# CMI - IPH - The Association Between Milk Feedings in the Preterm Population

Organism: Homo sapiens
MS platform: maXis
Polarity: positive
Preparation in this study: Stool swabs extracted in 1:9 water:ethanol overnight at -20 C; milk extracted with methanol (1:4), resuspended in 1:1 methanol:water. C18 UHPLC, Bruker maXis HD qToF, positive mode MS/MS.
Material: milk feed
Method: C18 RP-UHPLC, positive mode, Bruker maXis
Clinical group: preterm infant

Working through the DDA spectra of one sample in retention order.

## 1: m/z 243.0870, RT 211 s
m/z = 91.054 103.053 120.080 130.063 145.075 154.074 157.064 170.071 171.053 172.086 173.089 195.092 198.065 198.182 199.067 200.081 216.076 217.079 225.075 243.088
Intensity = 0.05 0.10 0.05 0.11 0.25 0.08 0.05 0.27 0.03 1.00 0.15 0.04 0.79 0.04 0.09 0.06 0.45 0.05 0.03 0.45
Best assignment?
[M+H]+ of lumichrome (C12H10N4O2); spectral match. Cc1cc2nc3[nH]c(=O)[nH]c(=O)c3nc2cc1C. Compound class: Organoheterocyclic compounds > Pteridines and derivatives.
Annotated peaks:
- 91.054 = C7H7+
- 103.053 = C8H7+
- 145.075 = C9H9N2+
- 170.071 = C10H8N3+
- 172.086 = C10H10N3+
- 198.065 = C11H8N3O+
- 200.081 = C11H10N3O+
- 216.076 = C11H10N3O2+
- 243.088 = C12H11N4O2+ precursor

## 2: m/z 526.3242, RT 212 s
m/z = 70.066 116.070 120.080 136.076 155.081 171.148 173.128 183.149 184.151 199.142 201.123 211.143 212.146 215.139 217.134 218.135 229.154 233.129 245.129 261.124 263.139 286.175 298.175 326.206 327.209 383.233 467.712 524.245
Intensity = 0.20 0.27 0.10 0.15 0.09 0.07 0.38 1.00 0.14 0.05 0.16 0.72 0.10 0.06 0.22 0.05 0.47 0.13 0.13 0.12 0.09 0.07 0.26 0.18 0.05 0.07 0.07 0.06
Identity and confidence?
Ion C25H44N5O7+, likely [M+H]+ of C25H43N5O7; structure open. Class: Polypeptides.
Annotated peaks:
- 70.066 = C4H8N+
- 116.070 = C5H10NO2+
- 120.080 = C8H10N+
- 136.076 = C8H10NO+
- 155.081 = C7H11N2O2+
- 173.128 = C8H17N2O2+
- 183.149 = C10H19N2O+
- 201.123 = C9H17N2O3+
- 211.143 = C11H19N2O2+
- 215.139 = C10H19N2O3+
- 217.134 = C13H17N2O+
- 229.154 = C11H21N2O3+
- 233.129 = C13H17N2O2+
- 245.129 = C14H17N2O2+
- 261.124 = C14H17N2O3+
- 263.139 = C14H19N2O3+
- 286.175 = C13H24N3O4+
- 298.175 = C14H24N3O4+
- 326.206 = C16H28N3O4+
- 383.233 = C23H31N2O3+

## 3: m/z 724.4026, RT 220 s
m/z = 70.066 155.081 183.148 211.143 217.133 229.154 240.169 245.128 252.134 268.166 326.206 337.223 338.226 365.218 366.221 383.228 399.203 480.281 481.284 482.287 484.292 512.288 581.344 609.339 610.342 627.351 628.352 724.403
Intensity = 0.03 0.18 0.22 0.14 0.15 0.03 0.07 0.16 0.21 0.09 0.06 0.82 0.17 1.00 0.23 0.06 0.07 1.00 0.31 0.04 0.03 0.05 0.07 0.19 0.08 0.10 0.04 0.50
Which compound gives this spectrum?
Ion C37H54N7O8+, likely [M+H]+ of C37H53N7O8; structure open. Class: Polypeptides.
Possible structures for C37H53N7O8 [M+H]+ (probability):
- CCC(C)C(NC(=O)C1CCCN1C(=O)CNC(=O)C1CCCN1C(=O)C(Cc1ccccc1)NC(=O)C1CCCN1)C(=O)N1CCCC1C(=O)O (in silico) (0.15)
- CC(C)CC(NC(=O)C1CCCN1C(=O)CNC(=O)C1CCCN1C(=O)C(Cc1ccccc1)NC(=O)C1CCCN1)C(=O)N1CCCC1C(=O)O (in silico) (0.03)
- other (0.82)
Annotated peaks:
- 155.081 = C7H11N2O2+
- 183.148 = C10H19N2O+
- 211.143 = C11H19N2O2+
- 217.133 = C13H17N2O+
- 240.169 = C12H22N3O2+
- 245.128 = C14H17N2O2+
- 252.134 = C12H18N3O3+
- 268.166 = C13H22N3O3+
- 383.228 = C18H31N4O5+
- 480.281 = C23H38N5O6+
- 724.403 = C37H54N7O8+ precursor

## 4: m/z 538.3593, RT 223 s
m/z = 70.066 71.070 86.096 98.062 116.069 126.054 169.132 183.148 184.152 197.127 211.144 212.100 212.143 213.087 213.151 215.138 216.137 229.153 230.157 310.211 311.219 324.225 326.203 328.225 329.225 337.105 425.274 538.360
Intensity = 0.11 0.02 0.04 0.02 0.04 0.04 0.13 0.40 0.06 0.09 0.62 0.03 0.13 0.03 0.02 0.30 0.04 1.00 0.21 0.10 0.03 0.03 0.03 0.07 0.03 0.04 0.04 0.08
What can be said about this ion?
Ion C27H48N5O6+, likely [M+H]+ of C27H47N5O6; structure open.
Annotated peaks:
- 70.066 = C4H8N+
- 169.132 = C9H17N2O+
- 183.148 = C10H19N2O+
- 211.144 = C11H19N2O2+
- 212.143 = C15H18N+
- 215.138 = C10H19N2O3+
- 229.153 = C11H21N2O3+
- 310.211 = C16H28N3O3+
- 538.360 = C27H48N5O6+ precursor

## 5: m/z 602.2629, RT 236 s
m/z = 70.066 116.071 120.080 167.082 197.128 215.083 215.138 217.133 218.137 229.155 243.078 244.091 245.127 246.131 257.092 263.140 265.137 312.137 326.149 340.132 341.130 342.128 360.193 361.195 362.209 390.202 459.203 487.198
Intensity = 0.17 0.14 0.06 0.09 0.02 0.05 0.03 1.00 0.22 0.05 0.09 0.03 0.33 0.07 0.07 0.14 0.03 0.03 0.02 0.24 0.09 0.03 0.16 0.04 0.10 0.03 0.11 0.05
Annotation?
Ion C29H40N5O7S+, likely [M+H]+ of C29H39N5O7S; structure open.
Possible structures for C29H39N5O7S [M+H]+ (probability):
- CSCCC(NC(=O)C1CCC(=O)N1)C(=O)N1CCCC1C(=O)NC(Cc1ccccc1)C(=O)N1CCCC1C(=O)O (in silico) (0.22)
- other (0.78)
Annotated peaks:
- 70.066 = C4H8N+
- 116.071 = C5H10NO2+
- 120.080 = C8H10N+
- 167.082 = C8H11N2O2+
- 217.133 = C13H17N2O+
- 229.155 = C11H21N2O3+
- 245.127 = C14H17N2O2+
- 257.092 = C14H13N2O3+
- 340.132 = C15H22N3O4S+
- 341.130 = C19H21N2O2S+

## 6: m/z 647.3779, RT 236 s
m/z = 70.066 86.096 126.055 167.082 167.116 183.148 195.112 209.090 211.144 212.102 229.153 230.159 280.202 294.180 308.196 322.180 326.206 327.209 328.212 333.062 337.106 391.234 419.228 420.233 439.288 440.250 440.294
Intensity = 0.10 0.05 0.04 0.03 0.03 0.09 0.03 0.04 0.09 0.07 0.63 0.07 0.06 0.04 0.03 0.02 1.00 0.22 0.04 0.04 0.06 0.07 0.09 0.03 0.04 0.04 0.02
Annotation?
Ion C32H51N6O8+, likely [M+H]+ of C32H50N6O8; structure open. Class: Polypeptides.
Annotated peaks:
- 86.096 = C5H12N+
- 183.148 = C10H19N2O+
- 211.144 = C11H19N2O2+
- 212.102 = C9H14N3O3+
- 229.153 = C11H21N2O3+
- 326.206 = C16H28N3O4+
- 419.228 = C21H31N4O5+

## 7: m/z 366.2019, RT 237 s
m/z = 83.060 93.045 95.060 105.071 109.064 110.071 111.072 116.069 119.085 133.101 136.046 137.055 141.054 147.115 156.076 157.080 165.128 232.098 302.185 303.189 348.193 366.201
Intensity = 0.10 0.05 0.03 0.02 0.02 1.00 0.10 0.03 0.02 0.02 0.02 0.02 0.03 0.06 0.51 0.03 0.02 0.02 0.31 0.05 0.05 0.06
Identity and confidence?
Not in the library, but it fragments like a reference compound (CCCCCCCCCC(=O)N=C(Cc1c[nH]cn1)C(=O)O) offset by +58.0055 = +C2H2O2. Likely C18H27N3O5, observed as [M+H]+. Treat the relationship as a lead only.
Annotated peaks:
- 83.060 = C4H7N2+
- 93.045 = C5H5N2+
- 95.060 = C5H7N2+
- 110.071 = C5H8N3+
- 137.055 = C3H9N2O4+
- 156.076 = C6H10N3O2+
- 366.201 = C18H28N3O5+ precursor

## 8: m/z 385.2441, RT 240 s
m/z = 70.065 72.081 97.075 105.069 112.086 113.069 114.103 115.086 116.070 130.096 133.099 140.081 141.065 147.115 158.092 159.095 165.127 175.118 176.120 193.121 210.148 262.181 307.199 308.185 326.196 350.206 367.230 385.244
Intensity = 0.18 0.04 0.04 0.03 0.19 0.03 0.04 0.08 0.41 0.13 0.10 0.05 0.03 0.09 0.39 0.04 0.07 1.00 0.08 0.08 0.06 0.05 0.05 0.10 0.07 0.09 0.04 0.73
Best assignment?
Ion C18H33N4O5+, likely [M+H]+ of C18H32N4O5; structure open. Class: Carboxylic acids and derivatives.
Annotated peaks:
- 70.065 = C4H8N+
- 112.086 = C5H10N3+
- 114.103 = C5H12N3+
- 115.086 = C5H11N2O+
- 116.070 = C5H10NO2+
- 130.096 = C5H12N3O+
- 140.081 = C6H10N3O+
- 158.092 = C6H12N3O2+
- 165.127 = C11H17O+
- 175.118 = C6H15N4O2+
- 210.148 = C12H20NO2+
- 262.181 = C16H24NO2+
- 308.185 = C17H26NO4+
- 326.196 = C17H28NO5+
- 350.206 = C18H28N3O4+
- 385.244 = C18H33N4O5+ precursor

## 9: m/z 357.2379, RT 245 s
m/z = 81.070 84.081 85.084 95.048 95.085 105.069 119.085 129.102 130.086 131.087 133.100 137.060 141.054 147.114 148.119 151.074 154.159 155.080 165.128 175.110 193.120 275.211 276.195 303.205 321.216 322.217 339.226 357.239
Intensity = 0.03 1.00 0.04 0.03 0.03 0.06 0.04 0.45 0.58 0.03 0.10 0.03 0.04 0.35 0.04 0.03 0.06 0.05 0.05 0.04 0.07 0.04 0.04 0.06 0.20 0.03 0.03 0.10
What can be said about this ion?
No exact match. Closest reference: FA 12:2 amide of lysine ([M+H]+ 325.2486), shifted by +31.9898 (+O2). That gives C18H32N2O5 ([M+H]+). Probably two more oxygens; the site is not known. Treat the relationship as a lead only.
Annotated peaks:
- 81.070 = C6H9+
- 84.081 = C5H10N+
- 95.048 = C6H7O+
- 95.085 = C7H11+
- 105.069 = C8H9+
- 119.085 = C9H11+
- 129.102 = C6H13N2O+
- 130.086 = C6H12NO2+
- 133.100 = C10H13+
- 137.060 = C8H9O2+
- 151.074 = C9H11O2+
- 321.216 = C18H29N2O3+
- 339.226 = C18H31N2O4+
- 357.239 = C18H33N2O5+ precursor

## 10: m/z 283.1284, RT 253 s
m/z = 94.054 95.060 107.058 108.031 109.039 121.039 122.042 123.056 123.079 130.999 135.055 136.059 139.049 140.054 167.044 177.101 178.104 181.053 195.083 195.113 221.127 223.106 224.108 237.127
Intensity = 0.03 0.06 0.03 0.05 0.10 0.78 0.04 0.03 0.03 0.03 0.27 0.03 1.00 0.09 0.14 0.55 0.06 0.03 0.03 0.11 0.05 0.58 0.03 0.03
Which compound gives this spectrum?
Ion C13H19N2O5+, likely [M+H]+ of C13H18N2O5; structure open. Class: Carboxylic acids and derivatives.
Annotated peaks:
- 95.060 = C5H7N2+
- 109.039 = C5H5N2O+
- 121.039 = C6H5N2O+
- 135.055 = C7H7N2O+
- 139.049 = C6H7N2O2+
- 167.044 = C7H7N2O3+
- 177.101 = C10H13N2O+
- 195.113 = C10H15N2O2+
- 221.127 = C12H17N2O2+
- 223.106 = C11H15N2O3+

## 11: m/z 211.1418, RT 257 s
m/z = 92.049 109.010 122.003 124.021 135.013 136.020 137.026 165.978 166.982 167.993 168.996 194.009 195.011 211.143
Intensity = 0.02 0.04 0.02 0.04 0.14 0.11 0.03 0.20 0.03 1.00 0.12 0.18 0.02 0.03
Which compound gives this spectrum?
Not annotated.

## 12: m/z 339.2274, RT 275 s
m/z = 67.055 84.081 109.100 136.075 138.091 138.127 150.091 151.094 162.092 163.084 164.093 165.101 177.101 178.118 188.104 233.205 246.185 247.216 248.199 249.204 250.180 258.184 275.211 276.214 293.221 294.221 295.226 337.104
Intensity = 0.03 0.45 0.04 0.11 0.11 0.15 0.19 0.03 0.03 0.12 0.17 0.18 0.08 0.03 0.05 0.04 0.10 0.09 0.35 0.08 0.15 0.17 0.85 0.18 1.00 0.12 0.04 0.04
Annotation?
Ion C18H31N2O4+, likely [M+H]+ of C18H30N2O4; structure open.
Annotated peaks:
- 84.081 = C5H10N+
- 136.075 = C8H10NO+
- 138.091 = C8H12NO+
- 138.127 = C9H16N+
- 150.091 = C9H12NO+
- 164.093 = C9H12N2O+•
- 165.101 = C9H13N2O+
- 177.101 = C10H13N2O+
- 246.185 = C16H24NO+
- 247.216 = C16H27N2+
- 248.199 = C16H26NO+
- 250.180 = C15H24NO2+
- 258.184 = C17H24NO+
- 275.211 = C17H27N2O+
- 293.221 = C17H29N2O2+

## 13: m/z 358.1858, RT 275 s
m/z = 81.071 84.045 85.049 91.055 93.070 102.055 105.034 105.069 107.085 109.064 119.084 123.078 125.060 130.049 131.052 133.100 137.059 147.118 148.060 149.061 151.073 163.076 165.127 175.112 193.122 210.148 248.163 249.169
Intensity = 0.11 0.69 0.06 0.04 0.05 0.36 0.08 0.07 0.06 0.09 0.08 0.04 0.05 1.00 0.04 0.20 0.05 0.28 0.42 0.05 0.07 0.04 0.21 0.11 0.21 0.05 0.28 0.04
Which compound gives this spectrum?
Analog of FA 11:1 amide of glutamic acid; mass difference +43.9898, +CO2. That gives C17H27NO7 ([M+H]+). The link is tentative.
Annotated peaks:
- 84.045 = C4H6NO+
- 91.055 = C7H7+
- 93.070 = C7H9+
- 102.055 = C4H8NO2+
- 105.069 = C8H9+
- 107.085 = C8H11+
- 125.060 = C7H9O2+
- 130.049 = C5H8NO3+
- 137.059 = C8H9O2+
- 148.060 = C5H10NO4+
- 193.122 = C12H17O2+

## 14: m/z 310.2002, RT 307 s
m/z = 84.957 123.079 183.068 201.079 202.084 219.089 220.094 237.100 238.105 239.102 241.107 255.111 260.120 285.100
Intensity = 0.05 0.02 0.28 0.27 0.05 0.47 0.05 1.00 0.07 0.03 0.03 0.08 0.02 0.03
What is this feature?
Unknown.

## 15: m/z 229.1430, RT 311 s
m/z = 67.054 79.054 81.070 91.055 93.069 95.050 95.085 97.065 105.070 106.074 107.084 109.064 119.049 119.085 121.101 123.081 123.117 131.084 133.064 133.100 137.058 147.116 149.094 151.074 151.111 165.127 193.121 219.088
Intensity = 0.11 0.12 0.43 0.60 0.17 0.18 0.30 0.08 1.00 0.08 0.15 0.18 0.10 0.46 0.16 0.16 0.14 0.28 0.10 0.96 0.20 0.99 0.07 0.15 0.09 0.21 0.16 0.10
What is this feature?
Ion C12H21O4+, likely [M+H]+ of C12H20O4; structure open.
Annotated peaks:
- 67.054 = C5H7+
- 79.054 = C6H7+
- 81.070 = C6H9+
- 91.055 = C7H7+
- 93.069 = C7H9+
- 95.050 = C6H7O+
- 95.085 = C7H11+
- 97.065 = C6H9O+
- 105.070 = C8H9+
- 107.084 = C8H11+
- 109.064 = C7H9O+
- 119.049 = C8H7O+
- 119.085 = C9H11+
- 121.101 = C9H13+
- 123.081 = C8H11O+
- 123.117 = C9H15+
- 133.064 = C9H9O+
- 133.100 = C10H13+
- 147.116 = C11H15+
- 151.074 = C9H11O2+
- 151.111 = C10H15O+
- 165.127 = C11H17O+
- 193.121 = C12H17O2+

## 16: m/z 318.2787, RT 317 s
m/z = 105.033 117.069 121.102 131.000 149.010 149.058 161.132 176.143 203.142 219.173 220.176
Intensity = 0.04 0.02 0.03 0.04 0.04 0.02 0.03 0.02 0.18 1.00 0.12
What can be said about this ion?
Composition C21H36NO+; not identified further.
Annotated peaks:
- 203.142 = C14H19O+
- 219.173 = C15H23O+

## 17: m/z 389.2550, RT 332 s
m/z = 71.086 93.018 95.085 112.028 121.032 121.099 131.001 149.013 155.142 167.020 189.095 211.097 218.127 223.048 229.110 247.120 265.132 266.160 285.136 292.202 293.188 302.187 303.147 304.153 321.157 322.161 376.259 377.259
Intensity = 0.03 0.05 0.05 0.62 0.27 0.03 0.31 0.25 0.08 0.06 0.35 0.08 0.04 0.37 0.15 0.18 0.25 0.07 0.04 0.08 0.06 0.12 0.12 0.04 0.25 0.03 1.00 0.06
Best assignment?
Unassigned.

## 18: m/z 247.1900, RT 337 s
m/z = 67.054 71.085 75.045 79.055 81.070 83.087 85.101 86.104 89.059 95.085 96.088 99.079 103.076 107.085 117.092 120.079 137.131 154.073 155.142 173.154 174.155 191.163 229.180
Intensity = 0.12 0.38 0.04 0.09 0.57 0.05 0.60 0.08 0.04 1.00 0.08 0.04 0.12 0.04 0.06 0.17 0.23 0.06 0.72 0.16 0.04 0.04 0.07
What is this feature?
Best formula C13H26O4 as [M+H]+; not identified further.
Annotated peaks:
- 67.054 = C5H7+
- 71.085 = C5H11+
- 75.045 = C3H7O2+
- 79.055 = C6H7+
- 81.070 = C6H9+
- 85.101 = C6H13+
- 89.059 = C4H9O2+
- 95.085 = C7H11+
- 103.076 = C5H11O2+
- 107.085 = C8H11+
- 117.092 = C6H13O2+
- 137.131 = C10H17+
- 155.142 = C10H19O+
- 173.154 = C10H21O2+
- 229.180 = C13H25O3+

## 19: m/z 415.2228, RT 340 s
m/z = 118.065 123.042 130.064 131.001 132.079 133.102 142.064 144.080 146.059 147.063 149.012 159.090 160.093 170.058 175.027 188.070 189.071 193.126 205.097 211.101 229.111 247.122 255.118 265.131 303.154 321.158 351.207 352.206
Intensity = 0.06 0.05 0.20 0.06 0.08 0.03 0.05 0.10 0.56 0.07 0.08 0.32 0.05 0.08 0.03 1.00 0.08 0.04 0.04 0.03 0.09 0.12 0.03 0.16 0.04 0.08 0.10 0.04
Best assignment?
Ion C23H31N2O5+, likely [M+H]+ of C23H30N2O5; structure open. Class: Carboxylic acids and derivatives.
Annotated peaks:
- 118.065 = C8H8N+
- 130.064 = C9H8N+
- 142.064 = C10H8N+
- 144.080 = C10H10N+
- 146.059 = C9H8NO+
- 159.090 = C10H11N2+
- 170.058 = C11H8NO+
- 188.070 = C11H10NO2+
- 205.097 = C11H13N2O2+
- 265.131 = C14H19NO4+•
- 321.158 = C20H21N2O2+
- 351.207 = C22H27N2O2+

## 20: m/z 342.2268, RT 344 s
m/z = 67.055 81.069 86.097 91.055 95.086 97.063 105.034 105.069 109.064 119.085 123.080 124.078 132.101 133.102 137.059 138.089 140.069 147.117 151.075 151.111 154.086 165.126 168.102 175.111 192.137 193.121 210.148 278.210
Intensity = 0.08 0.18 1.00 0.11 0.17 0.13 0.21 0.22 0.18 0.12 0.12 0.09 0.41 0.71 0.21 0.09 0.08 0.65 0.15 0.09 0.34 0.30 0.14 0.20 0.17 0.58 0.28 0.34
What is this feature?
Ion C18H32NO5+, likely [M+H]+ of C18H31NO5; structure open. Class: Carboxylic acids and derivatives.
Annotated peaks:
- 67.055 = C5H7+
- 81.069 = C6H9+
- 86.097 = C5H12N+
- 91.055 = C7H7+
- 95.086 = C7H11+
- 105.034 = C7H5O+
- 105.069 = C8H9+
- 109.064 = C7H9O+
- 119.085 = C9H11+
- 123.080 = C8H11O+
- 132.101 = C6H14NO2+
- 137.059 = C8H9O2+
- 147.117 = C11H15+
- 151.075 = C9H11O2+
- 151.111 = C10H15O+
- 154.086 = C8H12NO2+
- 165.126 = C11H17O+
- 168.102 = C9H14NO2+
- 175.111 = C12H15O+
- 192.137 = C12H18NO+
- 193.121 = C12H17O2+
- 210.148 = C12H20NO2+
- 278.210 = C17H28NO2+

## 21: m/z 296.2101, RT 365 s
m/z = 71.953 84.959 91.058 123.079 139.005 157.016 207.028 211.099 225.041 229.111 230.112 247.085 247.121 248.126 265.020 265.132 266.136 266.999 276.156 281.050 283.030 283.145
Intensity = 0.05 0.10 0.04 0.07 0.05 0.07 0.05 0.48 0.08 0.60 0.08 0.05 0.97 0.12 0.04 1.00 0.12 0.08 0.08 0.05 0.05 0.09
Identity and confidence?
Unknown.

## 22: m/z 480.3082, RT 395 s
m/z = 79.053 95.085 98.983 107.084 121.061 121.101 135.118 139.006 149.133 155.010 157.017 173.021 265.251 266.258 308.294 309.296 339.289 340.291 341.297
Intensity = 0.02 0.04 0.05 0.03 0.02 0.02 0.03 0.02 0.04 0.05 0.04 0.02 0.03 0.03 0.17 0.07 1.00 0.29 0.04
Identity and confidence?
Level 3: LPE 18:1 | C23H46NO7P | [M+H]+. Double-bond position and branching are not determined.
Annotated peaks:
- 149.133 = C11H17+
- 155.010 = C3H8O5P+
- 308.294 = C20H38NO+
- 339.289 = C21H39O3+

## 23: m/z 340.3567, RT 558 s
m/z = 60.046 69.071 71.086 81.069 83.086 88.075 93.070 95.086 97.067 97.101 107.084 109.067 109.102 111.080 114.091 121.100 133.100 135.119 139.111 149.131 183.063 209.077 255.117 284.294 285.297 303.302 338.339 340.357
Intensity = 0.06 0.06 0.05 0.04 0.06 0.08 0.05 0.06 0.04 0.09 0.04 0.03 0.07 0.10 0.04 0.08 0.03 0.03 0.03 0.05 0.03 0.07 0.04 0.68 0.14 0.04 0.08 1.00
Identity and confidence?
Composition C22H46NO+; not identified further.
Possible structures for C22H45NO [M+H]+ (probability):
- N-butyloctadecanamide, CCCCCCCCCCCCCCCCCC(=O)NCCCC (0.15)
- other (0.85)
Annotated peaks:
- 71.086 = C5H11+
- 81.069 = C6H9+
- 83.086 = C6H11+
- 88.075 = C4H10NO+
- 93.070 = C7H9+
- 95.086 = C7H11+
- 97.101 = C7H13+
- 107.084 = C8H11+
- 111.080 = C7H11O+
- 114.091 = C6H12NO+
- 121.100 = C9H13+
- 139.111 = C9H15O+
- 284.294 = C18H38NO+
- 340.357 = C22H46NO+ precursor
